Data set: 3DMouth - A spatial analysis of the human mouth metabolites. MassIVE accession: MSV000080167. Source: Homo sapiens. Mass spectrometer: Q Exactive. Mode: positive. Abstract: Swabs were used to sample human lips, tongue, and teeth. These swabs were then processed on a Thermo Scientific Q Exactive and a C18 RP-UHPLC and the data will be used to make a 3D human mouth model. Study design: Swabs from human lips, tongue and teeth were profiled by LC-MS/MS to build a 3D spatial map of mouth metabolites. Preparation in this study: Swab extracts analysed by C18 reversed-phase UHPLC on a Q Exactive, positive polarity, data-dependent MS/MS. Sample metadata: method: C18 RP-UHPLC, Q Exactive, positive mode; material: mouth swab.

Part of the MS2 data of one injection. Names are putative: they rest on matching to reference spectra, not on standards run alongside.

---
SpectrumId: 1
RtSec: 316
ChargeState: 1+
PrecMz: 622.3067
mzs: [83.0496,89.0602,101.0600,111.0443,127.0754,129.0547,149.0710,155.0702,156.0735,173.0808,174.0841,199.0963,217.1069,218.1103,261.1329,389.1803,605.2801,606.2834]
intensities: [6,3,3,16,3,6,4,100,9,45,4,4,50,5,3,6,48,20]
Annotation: Ion C28H48NO14+, likely [M+NH4]+ of C28H44O14; structure open.
Peaks:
- 83.0496 = C5H7O+
- 111.0443 = C6H7O2+
- 129.0547 = C6H9O3+
- 173.0808 = C8H13O4+
- 217.1069 = C10H17O5+
- 389.1803 = C18H29O9+
- 605.2801 = C28H45O14+

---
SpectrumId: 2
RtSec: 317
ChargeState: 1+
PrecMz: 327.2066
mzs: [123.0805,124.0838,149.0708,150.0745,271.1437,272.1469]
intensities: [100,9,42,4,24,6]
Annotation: Ion C20H27N2O2+, likely [M+H]+ of C20H26N2O2; structure open.
Peaks:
- 123.0805 = C8H11O+
- 149.0708 = C8H9N2O+
- 271.1437 = C16H19N2O2+

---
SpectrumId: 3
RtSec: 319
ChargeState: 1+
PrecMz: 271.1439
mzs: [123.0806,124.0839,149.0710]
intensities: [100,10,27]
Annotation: Tentative composition C16H19N2O2+.
Peaks:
- 123.0806 = C8H11O+
- 149.0710 = C8H9N2O+

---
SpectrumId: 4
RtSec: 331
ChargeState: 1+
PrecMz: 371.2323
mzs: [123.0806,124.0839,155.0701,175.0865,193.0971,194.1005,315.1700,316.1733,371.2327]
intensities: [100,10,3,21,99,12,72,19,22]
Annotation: Ion C22H31N2O3+, likely [M+H]+ of C22H30N2O3; structure open.
Peaks:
- 123.0806 = C8H11O+
- 175.0865 = C10H11N2O+
- 193.0971 = C10H13N2O2+
- 315.1700 = C18H23N2O3+
- 371.2327 = C22H31N2O3+ (precursor)

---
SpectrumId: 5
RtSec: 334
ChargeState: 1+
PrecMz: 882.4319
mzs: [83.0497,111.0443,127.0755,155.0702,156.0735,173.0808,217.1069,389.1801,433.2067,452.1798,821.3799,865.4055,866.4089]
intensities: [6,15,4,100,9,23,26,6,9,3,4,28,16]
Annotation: Ion C40H68NO20+, likely [M+NH4]+ of C40H64O20; structure open.
Peaks:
- 83.0497 = C5H7O+
- 111.0443 = C6H7O2+
- 173.0808 = C8H13O4+
- 217.1069 = C10H17O5+
- 389.1801 = C18H29O9+
- 433.2067 = C20H33O10+
- 865.4055 = C40H65O20+
- 866.4089 = C39H64NO20+

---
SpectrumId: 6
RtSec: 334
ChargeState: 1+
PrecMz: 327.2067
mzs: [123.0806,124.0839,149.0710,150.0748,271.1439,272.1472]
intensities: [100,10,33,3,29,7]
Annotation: Ion C20H27N2O2+, likely [M+H]+ of C20H26N2O2; structure open. Class: Benzene and substituted derivatives.
Peaks:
- 123.0806 = C8H11O+
- 149.0710 = C8H9N2O+
- 271.1439 = C16H19N2O2+

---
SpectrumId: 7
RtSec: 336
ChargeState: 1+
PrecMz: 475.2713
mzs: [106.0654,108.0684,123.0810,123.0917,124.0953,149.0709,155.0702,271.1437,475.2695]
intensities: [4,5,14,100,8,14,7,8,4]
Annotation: Not annotated.

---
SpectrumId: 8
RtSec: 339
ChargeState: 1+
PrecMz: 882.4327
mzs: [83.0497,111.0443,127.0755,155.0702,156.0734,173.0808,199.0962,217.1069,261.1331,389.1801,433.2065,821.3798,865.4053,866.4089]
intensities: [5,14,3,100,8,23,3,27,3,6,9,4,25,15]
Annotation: Ion C40H68NO20+, likely [M+NH4]+ of C40H64O20; structure open.
Peaks:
- 83.0497 = C5H7O+
- 111.0443 = C6H7O2+
- 173.0808 = C8H13O4+
- 217.1069 = C10H17O5+
- 389.1801 = C18H29O9+
- 433.2065 = C20H33O10+
- 865.4053 = C40H65O20+
- 866.4089 = C39H64NO20+

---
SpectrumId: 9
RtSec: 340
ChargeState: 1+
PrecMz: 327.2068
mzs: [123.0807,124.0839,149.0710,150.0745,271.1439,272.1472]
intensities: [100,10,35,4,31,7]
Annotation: Ion C20H27N2O2+, likely [M+H]+ of C20H26N2O2; structure open.
Peaks:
- 123.0807 = C8H11O+
- 149.0710 = C8H9N2O+
- 271.1439 = C16H19N2O2+

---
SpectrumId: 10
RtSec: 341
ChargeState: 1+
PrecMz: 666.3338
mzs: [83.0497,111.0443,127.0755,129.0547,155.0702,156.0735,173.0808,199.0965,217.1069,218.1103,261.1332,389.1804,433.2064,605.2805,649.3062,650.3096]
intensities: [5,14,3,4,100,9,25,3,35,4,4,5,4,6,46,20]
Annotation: Ion C30H52NO15+, likely [M+NH4]+ of C30H48O15; structure open. Class: Carboxylic acids and derivatives.
Structure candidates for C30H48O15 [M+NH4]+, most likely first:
- O=C1CCCCC(=O)OCCOCCOC(=O)CCCCC(=O)OCCOCCOC(=O)CCCCC(=O)OCCOCCO1 (in silico) 0.21
- other 0.79
Peaks:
- 83.0497 = C5H7O+
- 111.0443 = C6H7O2+
- 129.0547 = C6H9O3+
- 173.0808 = C8H13O4+
- 217.1069 = C10H17O5+
- 389.1804 = C18H29O9+
- 433.2064 = C20H33O10+
- 605.2805 = C28H45O14+
- 649.3062 = C30H49O15+

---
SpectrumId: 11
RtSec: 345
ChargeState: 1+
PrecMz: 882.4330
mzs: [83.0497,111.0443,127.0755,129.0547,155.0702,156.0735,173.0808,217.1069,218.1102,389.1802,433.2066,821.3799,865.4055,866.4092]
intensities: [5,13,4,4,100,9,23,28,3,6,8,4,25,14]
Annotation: Ion C40H68NO20+, likely [M+NH4]+ of C40H64O20; structure open.
Peaks:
- 83.0497 = C5H7O+
- 111.0443 = C6H7O2+
- 129.0547 = C6H9O3+
- 173.0808 = C8H13O4+
- 217.1069 = C10H17O5+
- 389.1802 = C18H29O9+
- 433.2066 = C20H33O10+
- 821.3799 = C38H61O19+
- 865.4055 = C40H65O20+
- 866.4092 = C39H64NO20+

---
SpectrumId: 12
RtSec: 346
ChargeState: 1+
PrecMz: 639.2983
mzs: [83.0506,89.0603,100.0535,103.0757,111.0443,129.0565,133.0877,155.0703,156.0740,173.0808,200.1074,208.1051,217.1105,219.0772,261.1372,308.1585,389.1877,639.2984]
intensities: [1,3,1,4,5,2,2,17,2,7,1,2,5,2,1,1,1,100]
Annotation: Unassigned.

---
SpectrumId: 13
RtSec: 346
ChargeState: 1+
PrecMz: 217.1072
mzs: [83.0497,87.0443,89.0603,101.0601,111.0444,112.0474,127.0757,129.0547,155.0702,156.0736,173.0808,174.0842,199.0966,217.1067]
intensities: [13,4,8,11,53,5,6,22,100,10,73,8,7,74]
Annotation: Composition C10H17O5+; not identified further.
Peaks:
- 83.0497 = C5H7O+
- 89.0603 = C4H9O2+
- 101.0601 = C5H9O2+
- 111.0444 = C6H7O2+
- 127.0757 = C7H11O2+
- 129.0547 = C6H9O3+
- 173.0808 = C8H13O4+
- 199.0966 = C10H15O4+
- 217.1067 = C10H17O5+ (precursor)

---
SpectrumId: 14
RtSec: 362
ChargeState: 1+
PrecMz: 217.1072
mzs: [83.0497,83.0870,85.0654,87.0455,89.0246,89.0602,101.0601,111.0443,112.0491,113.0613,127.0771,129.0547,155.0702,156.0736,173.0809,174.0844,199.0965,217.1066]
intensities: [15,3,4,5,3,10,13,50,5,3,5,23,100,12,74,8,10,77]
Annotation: Composition C10H17O5+; not identified further.
Peaks:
- 83.0497 = C5H7O+
- 85.0654 = C5H9O+
- 89.0602 = C4H9O2+
- 101.0601 = C5H9O2+
- 111.0443 = C6H7O2+
- 129.0547 = C6H9O3+
- 173.0809 = C8H13O4+
- 199.0965 = C10H15O4+
- 217.1066 = C10H17O5+ (precursor)

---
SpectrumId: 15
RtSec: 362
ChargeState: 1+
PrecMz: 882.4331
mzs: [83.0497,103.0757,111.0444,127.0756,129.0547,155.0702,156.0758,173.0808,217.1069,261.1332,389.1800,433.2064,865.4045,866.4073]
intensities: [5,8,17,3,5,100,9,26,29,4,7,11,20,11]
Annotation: Ion C40H68NO20+, likely [M+NH4]+ of C40H64O20; structure open.
Peaks:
- 83.0497 = C5H7O+
- 103.0757 = C5H11O2+
- 111.0444 = C6H7O2+
- 129.0547 = C6H9O3+
- 173.0808 = C8H13O4+
- 217.1069 = C10H17O5+
- 261.1332 = C12H21O6+
- 389.1800 = C18H29O9+
- 433.2064 = C20H33O10+
- 865.4045 = C40H65O20+
- 866.4073 = C39H64NO20+

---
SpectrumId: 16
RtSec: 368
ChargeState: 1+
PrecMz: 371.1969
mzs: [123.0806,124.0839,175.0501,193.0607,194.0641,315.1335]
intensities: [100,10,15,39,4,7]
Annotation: Ion C21H27N2O4+, likely [M+H]+ of C21H26N2O4; structure open.
Peaks:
- 123.0806 = C8H11O+
- 175.0501 = C9H7N2O2+
- 193.0607 = C9H9N2O3+
- 315.1335 = C17H19N2O4+

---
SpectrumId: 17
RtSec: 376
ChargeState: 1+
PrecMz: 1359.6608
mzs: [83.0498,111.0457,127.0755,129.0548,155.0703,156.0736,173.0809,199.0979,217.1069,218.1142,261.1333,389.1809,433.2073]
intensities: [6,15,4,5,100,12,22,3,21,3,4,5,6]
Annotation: Not annotated.

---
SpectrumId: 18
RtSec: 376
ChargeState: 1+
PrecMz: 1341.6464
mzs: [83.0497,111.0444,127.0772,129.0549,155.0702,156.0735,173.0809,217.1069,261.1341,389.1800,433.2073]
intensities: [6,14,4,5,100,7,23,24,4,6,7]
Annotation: No annotation.

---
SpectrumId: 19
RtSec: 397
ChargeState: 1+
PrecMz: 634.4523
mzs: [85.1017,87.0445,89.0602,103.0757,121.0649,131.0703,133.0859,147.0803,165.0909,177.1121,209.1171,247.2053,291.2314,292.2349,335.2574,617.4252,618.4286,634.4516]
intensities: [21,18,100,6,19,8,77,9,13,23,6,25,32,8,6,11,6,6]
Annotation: Neutral formula C33H60O10 ([M+NH4]+); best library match Nonoxynol-9, SMILES CCCCCCCCCc1ccc(OCCOCCOCCOCCOCCOCCOCCOCCOCCO)cc1.
Peaks:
- 85.1017 = C6H13+ from *CCCCCC
- 87.0445 = C4H7O2+
- 89.0602 = C4H9O2+ from *CCOCCO
- 121.0649 = C8H9O+
- 131.0703 = C6H11O3+
- 147.0803 = C10H11O+
- 165.0909 = C10H13O2+
- 177.1121 = C8H17O4+ from *CCOCCOCCOCCO
- 209.1171 = C12H17O3+
- 247.2053 = C17H27O+ from *CCOc1ccc(CCCCCCCCC)cc1
- 291.2314 = C19H31O2+ from *CCOCCOc1ccc(CCCCCCCCC)cc1
- 335.2574 = C21H35O3+ from *CCOCCOCCOc1ccc(CCCCCCCCC)cc1
- 617.4252 = C33H61O10+
- 634.4516 = C33H64NO10+ (precursor)

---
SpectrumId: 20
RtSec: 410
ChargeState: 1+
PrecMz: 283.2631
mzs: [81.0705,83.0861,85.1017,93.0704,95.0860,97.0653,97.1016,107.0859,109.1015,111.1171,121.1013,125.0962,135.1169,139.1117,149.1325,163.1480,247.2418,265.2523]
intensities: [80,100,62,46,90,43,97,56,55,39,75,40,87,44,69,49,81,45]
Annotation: Composition C18H35O2+; not identified further.
Peaks:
- 81.0705 = C6H9+
- 83.0861 = C6H11+
- 85.1017 = C6H13+
- 93.0704 = C7H9+
- 95.0860 = C7H11+
- 97.0653 = C6H9O+
- 97.1016 = C7H13+
- 107.0859 = C8H11+
- 109.1015 = C8H13+
- 111.1171 = C8H15+
- 121.1013 = C9H13+
- 125.0962 = C8H13O+
- 135.1169 = C10H15+
- 139.1117 = C9H15O+
- 149.1325 = C11H17+
- 247.2418 = C18H31+
- 265.2523 = C18H33O+

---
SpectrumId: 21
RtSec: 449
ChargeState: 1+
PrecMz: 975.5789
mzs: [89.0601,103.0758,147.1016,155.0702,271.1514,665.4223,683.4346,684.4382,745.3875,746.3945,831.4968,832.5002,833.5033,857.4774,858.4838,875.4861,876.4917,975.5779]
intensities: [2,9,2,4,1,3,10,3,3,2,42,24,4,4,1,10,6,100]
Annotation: No annotation.

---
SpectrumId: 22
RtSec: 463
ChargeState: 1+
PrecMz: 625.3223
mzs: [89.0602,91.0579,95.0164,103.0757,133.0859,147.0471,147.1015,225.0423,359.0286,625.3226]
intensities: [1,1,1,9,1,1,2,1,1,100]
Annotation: Unassigned.

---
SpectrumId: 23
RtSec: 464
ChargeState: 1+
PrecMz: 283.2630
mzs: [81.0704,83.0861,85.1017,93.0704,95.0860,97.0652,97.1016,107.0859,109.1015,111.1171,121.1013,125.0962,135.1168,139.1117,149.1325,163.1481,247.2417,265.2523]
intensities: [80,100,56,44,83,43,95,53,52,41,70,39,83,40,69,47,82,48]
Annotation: Composition C18H35O2+; not identified further.
Peaks:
- 81.0704 = C6H9+
- 83.0861 = C6H11+
- 85.1017 = C6H13+
- 93.0704 = C7H9+
- 95.0860 = C7H11+
- 97.0652 = C6H9O+
- 97.1016 = C7H13+
- 107.0859 = C8H11+
- 109.1015 = C8H13+
- 111.1171 = C8H15+
- 121.1013 = C9H13+
- 125.0962 = C8H13O+
- 135.1168 = C10H15+
- 139.1117 = C9H15O+
- 149.1325 = C11H17+
- 247.2417 = C18H31+
- 265.2523 = C18H33O+

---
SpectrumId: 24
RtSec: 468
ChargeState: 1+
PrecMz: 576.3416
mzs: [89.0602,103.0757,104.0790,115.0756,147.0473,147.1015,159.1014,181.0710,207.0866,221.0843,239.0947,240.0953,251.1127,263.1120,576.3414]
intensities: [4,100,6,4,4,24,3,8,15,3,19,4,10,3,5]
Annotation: Unassigned.

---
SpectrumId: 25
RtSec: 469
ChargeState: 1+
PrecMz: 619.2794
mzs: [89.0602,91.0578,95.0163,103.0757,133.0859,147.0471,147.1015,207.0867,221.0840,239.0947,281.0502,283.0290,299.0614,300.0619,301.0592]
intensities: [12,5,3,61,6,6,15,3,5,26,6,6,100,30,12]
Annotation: No annotation.

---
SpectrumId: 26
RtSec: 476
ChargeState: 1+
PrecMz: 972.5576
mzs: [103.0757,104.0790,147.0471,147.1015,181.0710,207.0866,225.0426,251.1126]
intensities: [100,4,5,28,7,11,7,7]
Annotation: Unknown.

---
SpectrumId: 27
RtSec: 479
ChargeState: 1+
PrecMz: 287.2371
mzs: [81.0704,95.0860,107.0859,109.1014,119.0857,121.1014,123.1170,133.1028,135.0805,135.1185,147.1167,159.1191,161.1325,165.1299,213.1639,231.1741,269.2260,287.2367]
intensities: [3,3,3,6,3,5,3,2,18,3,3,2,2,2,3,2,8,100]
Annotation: Composition C20H31O+; not identified further.
Peaks:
- 81.0704 = C6H9+
- 95.0860 = C7H11+
- 107.0859 = C8H11+
- 109.1014 = C8H13+
- 119.0857 = C9H11+
- 121.1014 = C9H13+
- 123.1170 = C9H15+
- 135.0805 = C9H11O+
- 147.1167 = C11H15+
- 161.1325 = C12H17+
- 213.1639 = C16H21+
- 231.1741 = C16H23O+
- 269.2260 = C20H29+
- 287.2367 = C20H31O+ (precursor)

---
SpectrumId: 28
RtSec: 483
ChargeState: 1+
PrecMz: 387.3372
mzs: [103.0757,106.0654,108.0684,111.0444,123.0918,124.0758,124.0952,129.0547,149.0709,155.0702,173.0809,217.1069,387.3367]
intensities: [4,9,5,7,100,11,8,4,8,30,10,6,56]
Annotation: Ion C25H43N2O+, likely [M+H]+ of C25H42N2O; structure open.
Peaks:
- 106.0654 = C7H8N+
- 123.0918 = C7H11N2+
- 124.0758 = C7H10NO+
- 149.0709 = C8H9N2O+
- 387.3367 = C25H43N2O+ (precursor)

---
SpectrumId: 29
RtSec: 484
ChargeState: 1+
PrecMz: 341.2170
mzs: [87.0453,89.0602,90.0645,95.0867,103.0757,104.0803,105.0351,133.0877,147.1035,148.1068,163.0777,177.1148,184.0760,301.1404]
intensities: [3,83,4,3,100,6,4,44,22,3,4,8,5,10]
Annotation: Unknown.
